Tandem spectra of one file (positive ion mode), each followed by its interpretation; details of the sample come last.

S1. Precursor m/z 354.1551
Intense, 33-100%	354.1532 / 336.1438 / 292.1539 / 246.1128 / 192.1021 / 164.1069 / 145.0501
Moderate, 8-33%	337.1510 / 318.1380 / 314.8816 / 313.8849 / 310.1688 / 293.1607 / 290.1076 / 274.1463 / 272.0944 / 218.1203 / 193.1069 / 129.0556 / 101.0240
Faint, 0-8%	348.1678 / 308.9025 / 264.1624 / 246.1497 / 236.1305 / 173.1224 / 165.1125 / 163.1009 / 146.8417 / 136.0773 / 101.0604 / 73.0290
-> Ion C17H24NO7+, likely [M+H]+ of C17H23NO7; structure open. Observed at 0.5 min.
Peak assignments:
- 73.0290 = C3H5O2+
- 101.0240 = C4H5O3+
- 101.0604 = C5H9O2+
- 145.0501 = C6H9O4+
- 164.1069 = C10H14NO+ loss of C7H10O6
- 192.1021 = C11H14NO2+ loss of C6H10O5
- 246.1128 = C14H16NO3+ loss of C3H8O4
- 246.1497 = C15H20NO2+ loss of C2H4O5
- 292.1539 = C16H22NO4+ loss of CH2O3
- 293.1607 = C16H23NO4+•
- 336.1438 = C17H22NO6+ loss of H2O
- 337.1510 = C17H23NO6+•
- 354.1532 = C17H24NO7+ precursor

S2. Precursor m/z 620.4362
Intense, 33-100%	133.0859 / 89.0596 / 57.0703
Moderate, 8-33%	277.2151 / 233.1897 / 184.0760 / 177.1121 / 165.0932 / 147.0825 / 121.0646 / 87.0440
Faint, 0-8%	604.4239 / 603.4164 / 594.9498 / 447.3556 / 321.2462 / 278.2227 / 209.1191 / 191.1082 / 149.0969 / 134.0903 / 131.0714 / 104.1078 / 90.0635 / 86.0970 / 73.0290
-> Precursor ion composition C32H62NO10+; no structure assigned. Observed at 5.2 min.
Peak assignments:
- 57.0703 = C4H9+
- 87.0440 = C4H7O2+
- 89.0596 = C4H9O2+
- 121.0646 = C8H9O+
- 133.0859 = C6H13O3+
- 177.1121 = C8H17O4+
- 184.0760 = C12H10NO+
- 233.1897 = C16H25O+
- 277.2151 = C18H29O2+

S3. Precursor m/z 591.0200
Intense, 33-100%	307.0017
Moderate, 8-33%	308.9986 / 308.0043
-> Ion formula C20H18Cl2N8NaO4S2+; adduct and structure open. Observed at 2.3 min.

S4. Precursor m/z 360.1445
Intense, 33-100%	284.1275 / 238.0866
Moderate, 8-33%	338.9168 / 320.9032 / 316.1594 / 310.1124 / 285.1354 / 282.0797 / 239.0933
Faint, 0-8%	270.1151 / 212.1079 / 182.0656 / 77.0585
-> Ion C19H22NO6+, likely [M+H]+ of C19H21NO6; structure open. Observed at 2.0 min.
Peak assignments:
- 182.0656 = C5H12NO6+ loss of C14H10
- 212.1079 = C14H14NO+ loss of C5H8O5
- 238.0866 = C15H12NO2+ loss of C4H10O4
- 239.0933 = C15H13NO2+•
- 284.1275 = C17H18NO3+ loss of C2H4O3
- 285.1354 = C17H19NO3+•

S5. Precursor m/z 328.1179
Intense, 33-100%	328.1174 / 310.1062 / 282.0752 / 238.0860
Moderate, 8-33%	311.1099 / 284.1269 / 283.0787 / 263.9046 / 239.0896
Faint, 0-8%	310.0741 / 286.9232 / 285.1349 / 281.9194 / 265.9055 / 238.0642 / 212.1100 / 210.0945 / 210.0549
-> Ion C18H18NO5+, likely [M+H]+ of C18H17NO5; structure open. Observed at 1.8 min.
Peak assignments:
- 210.0549 = C13H8NO2+ loss of C5H10O3
- 238.0860 = C15H12NO2+ loss of C3H6O3
- 282.0752 = C16H12NO4+ loss of C2H6O
- 284.1269 = C17H18NO3+ loss of CO2
- 310.1062 = C18H16NO4+ loss of H2O
- 328.1174 = C18H18NO5+ precursor

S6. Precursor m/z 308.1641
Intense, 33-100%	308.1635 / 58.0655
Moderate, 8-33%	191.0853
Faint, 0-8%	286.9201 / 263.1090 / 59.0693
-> Ion formula C20H22NO2+; adduct and structure open. Observed at 3.1 min.
Peak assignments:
- 58.0655 = C3H8N+
- 191.0853 = C15H11+ loss of C5H11NO2
- 308.1635 = C20H22NO2+ precursor

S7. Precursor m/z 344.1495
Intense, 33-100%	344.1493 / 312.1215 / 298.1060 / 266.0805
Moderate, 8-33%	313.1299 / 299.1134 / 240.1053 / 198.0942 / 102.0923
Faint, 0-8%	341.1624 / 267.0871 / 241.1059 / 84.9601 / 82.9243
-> Ion C19H22NO5+, likely [M+H]+ of C19H21NO5; structure open. Observed at 2.4 min.
Peak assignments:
- 102.0923 = C5H12NO+
- 266.0805 = C16H12NO3+ loss of C3H10O2
- 298.1060 = C17H16NO4+ loss of C2H6O
- 299.1134 = C17H17NO4+•
- 312.1215 = C18H18NO4+ loss of CH4O
- 313.1299 = C18H19NO4+•
- 344.1493 = C19H22NO5+ precursor

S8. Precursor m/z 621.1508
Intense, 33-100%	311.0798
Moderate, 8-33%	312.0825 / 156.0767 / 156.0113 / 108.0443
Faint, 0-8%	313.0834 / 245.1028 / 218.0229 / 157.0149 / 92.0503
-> Ion formula C24H29N8O8S2+; adduct and structure open. Observed at 3.0 min.
Peak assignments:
- 108.0443 = C6H6NO+
- 156.0113 = C6H6NO2S+
- 156.0767 = C6H10N3O2+

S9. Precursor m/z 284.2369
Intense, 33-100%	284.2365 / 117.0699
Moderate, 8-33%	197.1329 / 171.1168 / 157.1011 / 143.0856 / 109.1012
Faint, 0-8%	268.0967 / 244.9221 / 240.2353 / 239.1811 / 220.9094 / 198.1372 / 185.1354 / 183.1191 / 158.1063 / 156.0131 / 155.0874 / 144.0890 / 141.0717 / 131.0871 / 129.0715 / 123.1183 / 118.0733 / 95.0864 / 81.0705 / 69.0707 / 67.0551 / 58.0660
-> Ion formula C20H30N+; adduct and structure open. Observed at 4.2 min.
Peak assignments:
- 58.0660 = C3H8N+
- 67.0551 = C5H7+
- 69.0707 = C5H9+
- 81.0705 = C6H9+
- 95.0864 = C7H11+ loss of C13H19N
- 109.1012 = C8H13+ loss of C12H17N
- 117.0699 = C9H9+ loss of C11H21N
- 143.0856 = C11H11+ loss of C9H19N
- 157.1011 = C12H13+ loss of C8H17N
- 171.1168 = C13H15+ loss of C7H15N
- 197.1329 = C15H17+ loss of C5H13N
- 284.2365 = C20H30N+ precursor

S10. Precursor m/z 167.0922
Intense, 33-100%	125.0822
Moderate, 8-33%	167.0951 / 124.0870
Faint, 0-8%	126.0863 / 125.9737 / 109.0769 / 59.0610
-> Ion C7H11N4O+, likely [M+H]+ of C7H10N4O; structure open. Observed at 7.6 min.
Ranked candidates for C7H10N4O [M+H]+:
- CC(=O)Nc1nc(C)nc(C)n1 (in silico) 0.06
- CC(=O)Nc1nnc(C)c(C)n1 (in silico) 0.05
- N-[6-(methylamino)pyrimidin-4-yl]acetamide, CNc1cc(NC(C)=O)ncn1 0.04
- something else 0.85
Peak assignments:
- 124.0870 = C6H10N3+ loss of HNCO
- 125.0822 = C5H9N4+ loss of C2H2O

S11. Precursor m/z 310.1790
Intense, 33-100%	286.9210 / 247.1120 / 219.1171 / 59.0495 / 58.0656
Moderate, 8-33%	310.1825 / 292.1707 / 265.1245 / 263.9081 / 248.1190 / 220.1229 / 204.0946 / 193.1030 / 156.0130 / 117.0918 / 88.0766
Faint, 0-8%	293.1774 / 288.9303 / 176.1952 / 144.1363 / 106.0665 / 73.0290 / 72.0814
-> Ion formula probably C20H24NO2+. Observed at 2.8 min.
Peak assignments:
- 58.0656 = C3H8N+
- 59.0495 = C3H7O+
- 72.0814 = C4H10N+
- 73.0290 = C3H5O2+
- 88.0766 = C4H10NO+
- 117.0918 = C6H13O2+ loss of C14H11N
- 219.1171 = C17H15+ loss of C3H9NO2
- 247.1120 = C18H15O+ loss of C2H9NO
- 292.1707 = C20H22NO+ loss of H2O
- 310.1825 = C20H24NO2+ precursor

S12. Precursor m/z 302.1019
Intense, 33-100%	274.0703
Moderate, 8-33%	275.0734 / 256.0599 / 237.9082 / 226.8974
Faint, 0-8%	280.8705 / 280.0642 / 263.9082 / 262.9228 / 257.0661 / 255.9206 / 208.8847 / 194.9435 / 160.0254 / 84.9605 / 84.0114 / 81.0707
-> Ion C16H16NO5+, likely [M+H]+ of C16H15NO5; structure open. Observed at 4.0 min.
Ranked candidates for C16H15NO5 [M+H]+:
- CCOC(=O)c1cn2c3c(cc(OC)cc3c1=O)C(=O)CC2 0.13
- CCOC(=O)c1cn2c(cc1=O)-c1cc(O)c(O)cc1CC2 0.12
- something else 0.75
Peak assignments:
- 256.0599 = C14H10NO4+ loss of C2H6O
- 274.0703 = C14H12NO5+ loss of C2H4

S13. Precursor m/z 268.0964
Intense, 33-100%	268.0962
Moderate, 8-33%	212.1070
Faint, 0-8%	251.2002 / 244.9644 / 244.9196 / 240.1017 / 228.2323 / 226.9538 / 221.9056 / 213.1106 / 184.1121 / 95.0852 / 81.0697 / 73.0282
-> Ion formula C16H14NO3+; adduct and structure open. Likely class: Coumarins and derivatives. Observed at 4.2 min.
Ranked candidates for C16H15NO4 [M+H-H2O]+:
- Coumarin 343, O=C(O)c1cc2cc3c4c(c2oc1=O)CCCN4CCC3 0.30
- something else 0.70
Peak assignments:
- 73.0282 = C3H5O2+ loss of C13H9NO
- 81.0697 = C6H9+ loss of C10H5NO3
- 184.1121 = C13H14N+ loss of C3O3
- 212.1070 = C14H14NO+ loss of C2O2
- 240.1017 = C15H14NO2+ loss of CO
- 268.0962 = C16H14NO3+ precursor

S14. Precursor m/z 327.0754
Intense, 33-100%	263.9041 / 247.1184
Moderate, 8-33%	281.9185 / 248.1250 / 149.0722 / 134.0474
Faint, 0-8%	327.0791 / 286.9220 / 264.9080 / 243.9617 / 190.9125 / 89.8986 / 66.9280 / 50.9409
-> No confident match or formula. Observed at 1.3 min.

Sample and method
Acquired on: Q Exactive
Preparation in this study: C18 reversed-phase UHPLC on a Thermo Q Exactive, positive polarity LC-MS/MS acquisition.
Run type: standard
Method: C18 RP-UHPLC, positive mode, Q Exactive
Study: ONR HumanStudy
